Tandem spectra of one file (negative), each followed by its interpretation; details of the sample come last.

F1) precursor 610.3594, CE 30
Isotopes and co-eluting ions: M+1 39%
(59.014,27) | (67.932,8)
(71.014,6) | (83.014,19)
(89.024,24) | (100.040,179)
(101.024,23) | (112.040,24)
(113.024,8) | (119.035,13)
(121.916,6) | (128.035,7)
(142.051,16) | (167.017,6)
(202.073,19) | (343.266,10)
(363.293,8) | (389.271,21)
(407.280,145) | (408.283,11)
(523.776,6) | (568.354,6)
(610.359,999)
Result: Assigned ions: 407.280 C24H39O5-, 100.040 C4H6NO2-. C32H52NO10-; most likely C32H53NO10 as [M-H]-. No structure assigned. Confidence 0.96. RT = 682 s.
Ranked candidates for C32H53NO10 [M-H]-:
  CC(=O)NC1C(OC2CCC3(C)C(C2)CC(O)C2C3CC(O)C3(C)C(C(C)CCC(=O)O)CCC23)OC(CO)C(O)C1O (0.24)
  CC(=O)NC1C(OC2CCC3(C)C(C2)C(O)C(O)C2C4CCC(C(C)CCC(=O)O)C4(C)CCC23)OC(CO)C(O)C1O (0.13)
  other (0.63)

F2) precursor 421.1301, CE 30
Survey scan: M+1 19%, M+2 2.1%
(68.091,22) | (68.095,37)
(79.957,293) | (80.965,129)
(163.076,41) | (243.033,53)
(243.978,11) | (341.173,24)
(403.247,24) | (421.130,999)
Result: C19H26NaO7S-; most likely C19H28O7S as [M+Na-2H]-. No structure assigned. Another ion of the same compound would help confirm this. Confidence 0.92. RT = 685 s

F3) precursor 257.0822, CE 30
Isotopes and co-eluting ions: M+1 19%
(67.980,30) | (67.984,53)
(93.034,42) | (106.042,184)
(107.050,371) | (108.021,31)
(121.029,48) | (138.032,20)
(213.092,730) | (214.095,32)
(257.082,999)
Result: Peaks explained: 213.092 C14H13O2-, 121.029 C7H5O2-, 107.050 C7H7O-. C15H13O4-; most likely C15H14O4 as [M-H]-. No structure assigned. Likely class: Stilbenes. Confidence 0.99. RT = 687 s

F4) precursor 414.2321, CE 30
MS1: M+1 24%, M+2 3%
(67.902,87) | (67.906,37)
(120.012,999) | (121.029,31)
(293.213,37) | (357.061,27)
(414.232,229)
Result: C21H36NO5S-; most likely C21H37NO5S as [M-H]-. No structure assigned. Confidence 0.96. RT = 687 s

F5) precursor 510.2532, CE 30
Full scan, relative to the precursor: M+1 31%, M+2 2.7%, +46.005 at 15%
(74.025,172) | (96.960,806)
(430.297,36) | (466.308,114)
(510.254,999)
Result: Assigned ions: 96.960 HO4S-, 74.025 C2H4NO2-. C26H40NO7S-; most likely C26H41NO7S as [M-H]-. No structure assigned. Confidence 0.98. RT = 688 s.
Ranked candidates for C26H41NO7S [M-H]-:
  CC(CCC(=O)NCC(=O)O)C1CCC2C3CC=C4CC(OS(=O)(=O)O)CCC4(C)C3CCC12C (0.49)
  other (0.51)

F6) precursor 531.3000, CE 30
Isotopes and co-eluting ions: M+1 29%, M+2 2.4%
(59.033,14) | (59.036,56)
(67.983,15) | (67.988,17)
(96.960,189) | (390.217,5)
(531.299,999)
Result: C27H47O8S-; most likely C27H48O8S as [M-H]-. No structure assigned. Confidence 0.95. RT = 689 s.
Ranked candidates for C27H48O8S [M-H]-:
  CC(C)C(O)CCC(C)C1CC(OS(=O)(=O)O)C2C3CC(O)C4(O)CC(O)CCC4(C)C3CCC12C (0.15)
  5b-Cyprinol sulfate, CC(CCCC(CO)COS(=O)(=O)O)C1CCC2C3C(O)CC4CC(O)CCC4(C)C3CC(O)C12C (0.09)
  CC(C)CCCC(C)C1C(OS(=O)(=O)O)C(O)C2C3CC(O)C4(O)CC(O)CCC4(C)C3CCC21C (0.07)
  CC(CCCC(C)C1CC(O)C2C3CC(O)C4(O)CC(O)CCC4(C)C3CCC12C)COS(=O)(=O)O (0.04)
  CC(CO)CCCC(C)C1CC(OS(=O)(=O)O)C2C3CC(O)C4(O)CC(O)CCC4(C)C3CCC12C (0.04)
  other (0.61)

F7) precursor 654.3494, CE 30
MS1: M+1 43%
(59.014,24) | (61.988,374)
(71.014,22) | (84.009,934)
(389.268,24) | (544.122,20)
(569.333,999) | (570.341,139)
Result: Fragments: 569.333 C30H49O10-, 84.009 C3H2NO2-. The ion is best explained as C33H52NO12-. RT = 691 s

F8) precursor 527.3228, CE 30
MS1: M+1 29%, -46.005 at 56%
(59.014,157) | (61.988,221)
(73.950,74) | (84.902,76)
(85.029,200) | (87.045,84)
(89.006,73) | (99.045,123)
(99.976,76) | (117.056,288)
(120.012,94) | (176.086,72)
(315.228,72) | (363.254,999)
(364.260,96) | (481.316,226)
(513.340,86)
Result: Fragments: 481.316 C27H45O7-, 363.254 C22H35O4-, 117.056 C5H9O3-, 99.045 C5H7O2-, 85.029 C4H5O2-, 59.014 C2H3O2-. Ion formula C28H47O9-; adduct and structure open. Confidence 0.97. RT = 691 s

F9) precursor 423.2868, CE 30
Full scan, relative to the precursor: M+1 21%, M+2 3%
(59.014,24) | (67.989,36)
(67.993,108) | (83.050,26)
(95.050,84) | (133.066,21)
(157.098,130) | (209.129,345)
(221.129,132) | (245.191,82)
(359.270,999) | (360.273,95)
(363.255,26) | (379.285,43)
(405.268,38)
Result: Formula only (level 4): ion C23H39N2O5-; adduct uncertain. RT = 692 s

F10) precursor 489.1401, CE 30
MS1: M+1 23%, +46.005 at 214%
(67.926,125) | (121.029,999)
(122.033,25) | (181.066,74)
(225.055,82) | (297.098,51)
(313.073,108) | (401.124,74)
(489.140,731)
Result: Peaks explained: 401.124 C21H21O8-, 225.055 C14H9O3-, 181.066 C13H9O-, 121.029 C7H5O2-. Ion formula C24H25O11-; adduct and structure open. Confidence 0.97. RT = 692 s.
Ranked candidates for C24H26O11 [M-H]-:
  O=C(OCCO)c1ccc(C(=O)OCCOC(=O)c2ccc(C(=O)OCCOCCO)cc2)cc1 (0.13)
  other (0.87)

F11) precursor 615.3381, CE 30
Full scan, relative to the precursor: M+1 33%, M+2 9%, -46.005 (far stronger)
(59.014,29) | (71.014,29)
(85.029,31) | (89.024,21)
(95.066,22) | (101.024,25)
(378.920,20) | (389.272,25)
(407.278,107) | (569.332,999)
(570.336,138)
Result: Ion formula C31H51O12-; adduct and structure open. Likely class: Steroids and steroid derivatives. Confidence 1.00. RT = 692 s

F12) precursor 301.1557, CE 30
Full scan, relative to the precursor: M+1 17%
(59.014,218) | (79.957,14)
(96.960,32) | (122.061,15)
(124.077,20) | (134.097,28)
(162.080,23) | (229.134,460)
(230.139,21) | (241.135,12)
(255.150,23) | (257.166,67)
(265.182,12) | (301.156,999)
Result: Main product ions: 257.166 C16H21N2O-, 229.134 C14H17N2O-, 59.014 C2H3O2-. C17H21N2O3-; most likely C17H22N2O3 as [M-H]-. No structure assigned. Confidence 0.99. RT = 693 s.
Ranked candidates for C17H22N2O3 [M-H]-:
  CCC1=C(C)C(=O)NC1=Cc1[nH]c(C)c(CCC(=O)O)c1C (0.06)
  CCC1=C(CC)C(=Cc2[nH]cc(CCC(=O)O)c2C)NC1=O (0.04)
  CCC1=C(C)C(=O)NC1=Cc1cc(C)c(CCCC(=O)O)[nH]1 (0.04)
  other (0.86)

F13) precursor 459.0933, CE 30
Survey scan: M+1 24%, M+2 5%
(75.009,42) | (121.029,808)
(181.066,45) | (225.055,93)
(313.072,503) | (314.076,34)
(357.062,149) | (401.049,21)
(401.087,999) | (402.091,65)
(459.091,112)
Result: Assigned ions: 401.087 C20H17O9-, 357.062 C18H13O8-, 313.072 C17H13O6-, 225.055 C14H9O3-, 181.066 C13H9O-, 121.029 C7H5O2-. C22H19O11-; most likely C22H20O11 as [M-H]-. No structure assigned. Confidence 0.92. RT = 695 s

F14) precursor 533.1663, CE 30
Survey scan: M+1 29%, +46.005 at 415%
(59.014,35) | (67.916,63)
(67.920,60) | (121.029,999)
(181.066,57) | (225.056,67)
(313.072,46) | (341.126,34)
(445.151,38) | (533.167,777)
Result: Ion formula C26H29O12-; adduct and structure open. Confidence 1.00. RT = 695 s

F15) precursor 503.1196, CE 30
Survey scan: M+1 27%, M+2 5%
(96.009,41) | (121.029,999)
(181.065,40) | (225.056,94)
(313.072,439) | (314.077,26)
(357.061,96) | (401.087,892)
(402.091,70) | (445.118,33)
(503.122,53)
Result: Ion formula C24H23O12-; adduct and structure open. Confidence 0.97. RT = 695 s

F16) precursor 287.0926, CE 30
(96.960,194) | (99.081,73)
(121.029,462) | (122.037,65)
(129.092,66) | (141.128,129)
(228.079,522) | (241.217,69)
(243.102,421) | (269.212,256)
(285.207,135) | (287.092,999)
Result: Peaks explained: 243.102 C15H15O3-, 121.029 C7H5O2-. Ion formula C16H15O5-; adduct and structure open. Confidence 0.96. RT = 696 s

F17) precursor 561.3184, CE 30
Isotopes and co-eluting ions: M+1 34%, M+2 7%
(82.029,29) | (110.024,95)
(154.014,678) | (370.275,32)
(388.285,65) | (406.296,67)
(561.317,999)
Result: C30H45N2O8-; most likely C30H46N2O8 as [M-H]-. No structure assigned. Confidence 0.91. RT = 697 s

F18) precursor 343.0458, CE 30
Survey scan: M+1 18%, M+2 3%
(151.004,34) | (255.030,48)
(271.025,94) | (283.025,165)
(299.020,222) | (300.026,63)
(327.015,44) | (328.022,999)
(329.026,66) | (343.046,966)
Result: Level 3: related to the [M-H]- ion of 3-O-methylquercetin, COc1c(-c2ccc(O)c(O)c2)oc2cc(O)cc(O)c2c1=O, with +CO (+27.9949 Da). 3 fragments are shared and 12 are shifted. Likely C17H12O8, observed as [M-H]-. The scaffold is a hypothesis. RT = 697 s

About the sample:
Instrument: Thermo Scientific Q Exactive Plus
Accession: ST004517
